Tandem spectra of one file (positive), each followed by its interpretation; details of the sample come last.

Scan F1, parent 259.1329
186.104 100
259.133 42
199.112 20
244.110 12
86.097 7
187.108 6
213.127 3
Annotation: Composition C16H19O3+; not identified further. Retention time: 3.1 min.
Assigned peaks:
186.104: C13H14O+•
199.112: C14H15O+ loss of C2H4O2
244.110: C15H16O3+•
259.133: C16H19O3+ (precursor)

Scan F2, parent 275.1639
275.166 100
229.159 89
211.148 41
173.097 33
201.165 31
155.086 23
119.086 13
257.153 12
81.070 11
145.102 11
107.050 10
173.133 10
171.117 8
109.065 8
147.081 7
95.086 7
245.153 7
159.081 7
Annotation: Level 3: related to the [M+H-H2O]+ ion of 7-hydroxy-1,4a-dimethyl-9-oxo-7-propan-2-yl-2,3,4,4b,5,6,10,10a-octahydrophenanthrene-1-carboxylic acid, CC(C)C1(O)C=C2C(=O)CC3C(C)(C(=O)O)CCCC3(C)C2CC1, with -C3H6 (-42.0470 Da). Ion formula C17H23O3+. Treat the relationship as a lead only. Retention time: 3.1 min.
Assigned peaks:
81.070: C6H9+ loss of C11H14O3
95.086: C7H11+ loss of C10H12O3
107.050: C7H7O+ loss of C10H16O2
119.086: C9H11+ loss of C8H12O3
145.102: C11H13+ loss of C6H10O3
147.081: C10H11O+ loss of C7H12O2
155.086: C12H11+ loss of C5H12O3
159.081: C11H11O+ loss of C6H12O2
171.117: C13H15+ loss of C4H8O3
173.097: C12H13O+ loss of C5H10O2
173.133: C13H17+ loss of C4H6O3
201.165: C15H21+ loss of C2H2O3
211.148: C16H19+ loss of CH2O2 + H2O
229.159: C16H21O+ loss of CH2O2
257.153: C17H21O2+ loss of H2O
275.166: C17H23O3+ (precursor)

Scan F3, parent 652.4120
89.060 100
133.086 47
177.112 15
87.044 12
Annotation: [M+NH4]+ of C28H58O15. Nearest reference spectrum HO-PEG14-OH, OCCOCCOCCOCCOCCOCCOCCOCCOCCOCCOCCOCCOCCOCCO; the fit is partial, so an isomer is as likely. Retention time: 3.1 min.
Assigned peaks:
87.044: C4H7O2+
89.060: C4H9O2+
133.086: C6H13O3+
177.112: C8H17O4+

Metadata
Sample origin: Rattus norvegicus
Instrument: Q Exactive
Study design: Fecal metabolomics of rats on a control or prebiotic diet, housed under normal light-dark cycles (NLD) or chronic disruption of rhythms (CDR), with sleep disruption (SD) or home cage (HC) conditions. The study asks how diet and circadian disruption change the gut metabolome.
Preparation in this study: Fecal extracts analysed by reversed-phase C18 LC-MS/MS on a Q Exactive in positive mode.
Setting: chronic disruption of rhythms
Treatment: prebiotic diet
Material: feces
Study: ONR Primary - Rat - fecal
Keywords: ONR, Stool, metabolomics, sleep, GNPS
